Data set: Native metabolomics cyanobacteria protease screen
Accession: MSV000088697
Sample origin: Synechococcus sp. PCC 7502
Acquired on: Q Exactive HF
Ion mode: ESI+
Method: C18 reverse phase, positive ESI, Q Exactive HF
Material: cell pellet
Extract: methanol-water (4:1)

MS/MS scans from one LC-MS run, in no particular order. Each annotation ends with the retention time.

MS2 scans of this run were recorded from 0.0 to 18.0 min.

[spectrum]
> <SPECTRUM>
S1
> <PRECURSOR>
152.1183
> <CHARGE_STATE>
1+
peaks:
55.0549  2 <C4H7+ (C4H7N3 lost)>
56.0501  5 <C3H6N+ (C5H8N2 lost)>
58.0658  3 <C3H8N+ (C5H6N2 lost)>
68.0500  2 <C4H6N+ (C4H8N2 lost)>
69.0451  1 <C3H5N2+ (C5H9N lost)>
70.0658  5 <C4H8N+ (C4H6N2 lost)>
71.0609  2 <C3H7N2+ (C5H7N lost)>
72.0813  1 <C4H10N+ (C4H4N2 lost)>
80.0497  1 <C5H6N+ (C3H8N2 lost)>
81.0451  2 <C4H5N2+ (C4H9N lost)>
82.0657  10 <C5H8N+ (C3H6N2 lost)>
83.0610  7 <C4H7N2+ (C4H7N lost)>
84.0559  2 <C3H6N3+ (C5H8 lost)>
84.0814  2 <C5H10N+ (C3H4N2 lost)>
94.0657  2 <C6H8N+ (C2H6N2 lost)>
95.0606  2 <C5H7N2+ (C3H7N lost)>
96.0809  3 <C6H10N+ (C2H4N2 lost)>
97.0765  11 <C5H9N2+ (C3H5N lost)>
98.0843  1
107.0610  3 <C6H7N2+ (C2H7N lost)>
107.9603  3
108.0809  3 <C7H10N+ (CH4N2 lost)>
109.0763  6 <C6H9N2+ (C2H5N lost)>
110.0717  4 <C5H8N3+ (C3H6 lost)>
111.0557  1
111.0920  6 <C6H11N2+ (C2H3N lost)>
112.1000  1
123.0926  2 <C7H11N2+ (CH3N lost)>
124.0870  4 <C6H10N3+ (C2H4 lost)>
125.0716  4
125.1075  15 <C7H13N2+ (HCN lost)>
134.0709  2
135.0554  3
135.0917  7 <C8H11N2+ (NH3 lost)>
146.9744  1
152.1181  100 <C8H14N3+ precursor>
-> Ion formula C8H14N3+; adduct and structure open. (p = 0.99). tR 0.3 min.

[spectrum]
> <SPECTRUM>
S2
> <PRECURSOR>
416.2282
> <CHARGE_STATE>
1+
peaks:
58.0657  5 <C3H8N+>
69.0263  5
81.0705  15 <C6H9+>
84.0816  13 <C5H10N+>
89.0604  11 <C4H9O2+>
102.0918  10 <C5H12NO+>
115.0395  9 <C5H7O3+>
123.1173  40 <C9H15+>
145.0497  39 <C6H9O4+>
159.0653  15 <C7H11O4+>
162.0754  5
202.1074  100 <C9H16NO4+>
207.9860  5
216.1234  42 <C10H18NO4+>
220.1100  5
224.2754  8
231.8371  5
416.2274  19 <C20H34NO8+ precursor>
-> C20H34NO8+; most likely C20H33NO8 as [M+H]+. No structure assigned. (p = 0.93). tR 4.0 min.

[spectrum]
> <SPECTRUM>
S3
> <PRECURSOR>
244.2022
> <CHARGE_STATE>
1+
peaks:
72.0450  12 <C3H6NO+>
72.0814  19 <C4H10N+>
112.0509  3
114.0916  96 <C6H12NO+>
126.1278  5 <C8H16N+>
131.1180  6 <C6H15N2O+>
185.1648  16 <C10H21N2O+ (C2H5NO lost)>
244.2018  100 <C12H26N3O2+ precursor>
-> Ion formula C12H26N3O2+; adduct and structure open. (p = 1.00). tR 0.9 min.

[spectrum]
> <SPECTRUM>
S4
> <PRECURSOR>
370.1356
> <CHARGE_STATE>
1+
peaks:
57.0341  3
73.0290  5 <C3H5O2+>
119.0106  2
120.9664  3
136.0616  2
158.0436  7
177.0645  4
178.0722  21
192.0877  7
194.0673  9
202.0719  3
220.0828  80
222.7764  2
234.9975  3
238.0933  100
-> C14H20N5O7+; most likely C14H19N5O7 as [M+H]+. No structure assigned. (p = 0.99). tR 1.2 min.

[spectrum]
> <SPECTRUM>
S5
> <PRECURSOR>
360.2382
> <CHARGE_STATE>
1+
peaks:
57.0600  5
81.0701  10 <C6H9+>
84.0810  13 <C5H10N+>
91.9151  5
102.0910  6 <C5H12NO+>
106.0863  10 <C4H12NO2+>
115.0397  5 <C5H7O3+>
123.1168  32 <C9H15+>
125.0396  4
127.0833  5
144.9777  5 <C4HO6+>
146.1176  100 <C7H16NO2+>
159.0657  7 <C7H11O4+>
207.8639  5
224.2680  6
360.2382  25 <C18H34NO6+ precursor>
-> C18H34NO6+; most likely C18H33NO6 as [M+H]+. No structure assigned. (p = 0.95). tR 3.5 min.
Possible structures for C18H33NO6 [M+H]+ (probability): COC(=O)CCC(=O)OC1CC(C)(C)N(OCC(C)(C)O)C(C)(C)C1 (0.04) | CC(C)(O)CON1C(C)(C)CC(OC(=O)CCCC(=O)O)CC1(C)C (0.03) | CC1(C)CC(O)CC(C)(C)N1CCOCCOC(=O)CCCC(=O)O (in silico) (0.03) | other (0.90)

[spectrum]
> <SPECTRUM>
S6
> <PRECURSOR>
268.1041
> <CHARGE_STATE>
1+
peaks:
56.0133  2
74.0972  3
99.9040  2
136.0619  100 <C5H6N5+>
152.0567  11 <C5H6N5O+>
184.1695  2
200.8887  2
225.0828  2
-> C10H14N5O4+; most likely C10H13N5O4 as [M+H]+. No structure assigned. (p = 0.76). tR 1.2 min.
Possible structures for C10H13N5O4 [M+H]+ (probability): 2-(hydroxymethyl)-5-(2-imino-1H-purin-9-yl)oxolane-3,4-diol, N=c1nc2c(c[nH]1)ncn2C1OC(CO)C(O)C1O (0.11) | Adenosine, Nc1ncnc2c1ncn2C1OC(CO)C(O)C1O (0.06) | 2-(6-aminopurin-9-yl)oxane-3,4,5-triol, Nc1ncnc2c1ncn2C1OCC(O)C(O)C1O (0.05) | other (0.78)

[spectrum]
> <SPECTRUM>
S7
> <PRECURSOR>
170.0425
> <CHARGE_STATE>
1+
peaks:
72.0812  14
88.1159  4
92.0500  24
93.0578  19
99.0920  11
109.0151  8
110.8830  5
114.1287  4
124.0504  6
125.0455  8
127.0697  5
131.9749  4
136.0622  6
137.8538  4
142.0714  7
146.9736  5
146.9936  4
152.0320  100 <C5H7NNaO3+ (H2O lost)>
152.0532  6
153.0411  4
164.9845  24
170.0426  31 <C5H9NNaO4+ precursor>
-> Ion formula C5H9NNaO4+; adduct and structure open. May be an in-source fragment. (p = 0.94). tR 0.9 min.

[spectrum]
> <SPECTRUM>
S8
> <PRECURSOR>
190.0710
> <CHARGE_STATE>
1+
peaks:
84.0449  42 <C4H6NO+>
102.0554  23 <C4H8NO2+ (C3H4O3 lost)>
130.0500  100 <C5H8NO3+ (C2H4O2 lost)>
144.0656  2 <C6H10NO3+ (CH2O2 lost)>
148.0604  15 <C5H10NO4+ (C2H2O lost)>
169.0518  3
-> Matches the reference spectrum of N-acetyl-dl-glutamic acid. Formula C7H11NO5, ion [M+H]+, structure CC(O)=NC(CCC(=O)O)C(=O)O. tR 1.2 min.

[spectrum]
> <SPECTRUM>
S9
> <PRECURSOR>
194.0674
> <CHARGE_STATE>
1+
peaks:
58.0658  1
113.9645  1
122.0351  3 <C5H4N3O+ (C2H4N2O lost)>
124.0509  1 <C5H6N3O+ (C2H2N2O lost)>
135.0441  2 <C6H5N3O+•>
149.0460  2 <C6H5N4O+ (CH3NO lost)>
151.0488  1
166.0723  4 <C6H8N5O+ (CO lost)>
167.0564  16 <C6H7N4O2+ (HCN lost)>
170.9140  1
176.0569  1
177.0407  7 <C7H5N4O2+ (NH3 lost)>
179.0441  1
188.9244  3
194.0672  100 <C7H8N5O2+ precursor>
-> C7H8N5O2+; most likely C7H7N5O2 as [M+H]+. No structure assigned. (p = 1.00). tR 1.7 min.
Possible structures for C7H7N5O2 [M+H]+ (probability): 6-(hydroxymethyl)-2-imino-1H-pteridin-4-ol, N=c1nc(O)c2nc(CO)cnc2[nH]1 (0.43) | 2-amino-3-methyl-5H-pteridine-4,6-dione, Cn1c(N)nc2ncc(=O)[nH]c2c1=O (0.08) | 2-amino-7-methyl-3,5-dihydropteridine-4,6-dione, Cc1nc2[nH]c(=N)nc(O)c2[nH]c1=O (0.05) | 2-amino-3-methyl-8H-pteridine-4,7-dione, Cn1c(N)nc2[nH]c(=O)cnc2c1=O (0.03) | other (0.41)

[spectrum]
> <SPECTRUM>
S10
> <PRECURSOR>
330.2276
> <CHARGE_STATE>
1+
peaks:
50.0568  3
76.0762  10 <C3H10NO+>
81.0703  10 <C6H9+>
84.0815  5 <C5H10N+>
102.0171  4
109.9027  3
115.0393  8 <C5H7O3+>
116.1073  100 <C6H14NO+>
123.1174  23 <C9H15+>
138.0609  3
142.1227  7 <C8H16NO+>
219.1186  3
224.2648  4
330.2276  14 <C17H32NO5+ precursor>
-> C17H32NO5+; most likely C17H31NO5 as [M+H]+. No structure assigned. (p = 0.96). tR 3.7 min.
Possible structures for C17H31NO5 [M+H]+ (probability): COCCN1C(C)(C)CC(OC(=O)CCCC(=O)O)CC1(C)C (in silico) (0.09) | COCCN1C(C)(C)CC(OC(=O)CCC(=O)OC)CC1(C)C (in silico) (0.06) | other (0.85)

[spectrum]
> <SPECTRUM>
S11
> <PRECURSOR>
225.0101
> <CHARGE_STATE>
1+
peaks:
119.0013  7 <C4H4KN2+>
137.0118  38 <C4H6KN2O+ (C3H4OS lost)>
146.9960  9 <C5H4KN2O+ (C2H6OS lost)>
155.0222  17 <C4H8KN2O2+ (C3H2S lost)>
165.0067  100 <C5H6KN2O2+ (C2H4S lost)>
167.0553  2
183.0172  25
225.0103  2 <C7H10KN2O2S+ precursor>
-> Tentative composition C7H10KN2O2S+. (p = 0.85). tR 1.0 min.

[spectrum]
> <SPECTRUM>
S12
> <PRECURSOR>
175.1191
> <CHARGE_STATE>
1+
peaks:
60.0563  58
70.0658  100 <C4H8N+>
72.0814  7 <C4H10N+>
112.0873  6 <C5H10N3+ (CH5NO2 lost)>
116.0709  49 <C5H10NO2+ (CH5N3 lost)>
130.0976  18 <C5H12N3O+ (CH3NO lost)>
157.1084  2 <C6H13N4O+ (H2O lost)>
158.0925  14 <C6H12N3O2+ (NH3 lost)>
175.1188  43 <C6H15N4O2+ precursor>
-> [M+H]+ of Arginine (C6H14N4O2); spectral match. N=C(N)NCCCC(N)C(=O)O. tR 0.8 min.

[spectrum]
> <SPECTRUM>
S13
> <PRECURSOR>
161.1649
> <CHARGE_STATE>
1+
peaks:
72.0814  100 <C4H10N+ (C4H11NO lost)>
73.0654  3
84.0813  51 <C5H10N+ (C3H11NO lost)>
98.0969  3
130.0864  19
144.1383  29 <C8H18NO+ (NH3 lost)>
161.1647  6 <C8H21N2O+ precursor>
-> C8H21N2O+; most likely C8H20N2O as [M+H]+. No structure assigned. Likely class: Organonitrogen compounds. (p = 0.98). tR 0.8 min.
Possible structures for C8H20N2O [M+H]+ (probability): 4-(4-aminobutylamino)butan-1-ol, NCCCCNCCCCO (0.38) | CC(O)C(C)NCCCCN (in silico) (0.06) | CC(C)(CO)NCCCCN (in silico) (0.03) | CC(CCO)NCCCCN (in silico) (0.03) | other (0.50)

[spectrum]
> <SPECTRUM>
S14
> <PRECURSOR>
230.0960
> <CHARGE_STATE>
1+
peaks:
60.0815  29 <C3H10N+ protonated trimethylamine>
61.0114  3
69.0580  4
72.0815  7
86.0062  2 <C3H4NS+>
100.0221  4 <C4H6NS+>
100.0762  4
114.0916  16
127.0326  100 <C5H7N2S+>
171.1494  2
185.1645  3
186.1060  35 <C8H16N3S+ (CO2 lost)>
230.0948  9 <C9H16N3O2S+ precursor>
-> [M+H]+ of Ergothioneine (C9H15N3O2S); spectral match. C[N+](C)(C)C(Cc1c[nH]c(=S)[nH]1)C(=O)[O-] A positional isomer or stereoisomer could give the same spectrum. tR 1.0 min.

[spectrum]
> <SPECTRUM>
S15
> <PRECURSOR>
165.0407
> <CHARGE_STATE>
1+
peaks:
67.0297  1 <C3H3N2+ (C3H2N2O2 lost)>
85.0402  4
93.0089  1 <C4HN2O+ (C2H4N2O lost)>
94.0404  4 <C4H4N3+ (C2HNO2 lost)>
96.0561  7
112.0508  8
113.0349  1
122.0352  1 <C5H4N3O+ (HNCO lost)>
123.0442  1
138.0298  18 <C5H4N3O2+ (HCN lost)>
140.0454  2
147.0303  1
148.0141  2
165.0407  100 <C6H5N4O2+ precursor>
-> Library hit: Lumazine; C6H4N4O2; [M+H]+; Oc1nc(O)c2nccnc2n1. tR 1.2 min.

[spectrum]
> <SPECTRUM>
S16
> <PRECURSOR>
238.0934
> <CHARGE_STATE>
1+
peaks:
124.0507  3
147.0668  2
165.0642  3
165.0773  3
175.0617  2
177.0640  25
178.0723  65 <C7H8N5O+ (C2H4O2 lost)>
179.0562  2
185.0459  5 <C9H5N4O+ (2 H2O + NH3 lost)>
191.0804  3
192.0880  41 <C8H10N5O+ (CH2O2 lost)>
193.0575  4
193.0755  8
194.0673  43 <C7H8N5O2+ (C2H4O lost)>
202.0725  13 <C9H8N5O+ (2 H2O lost)>
220.0829  100 <C9H10N5O2+ (H2O lost)>
221.0668  7 <C9H9N4O3+ (NH3 lost)>
238.0934  86 <C9H12N5O3+ precursor>
-> Ion formula C9H12N5O3+; adduct and structure open. (p = 1.00). tR 1.2 min.
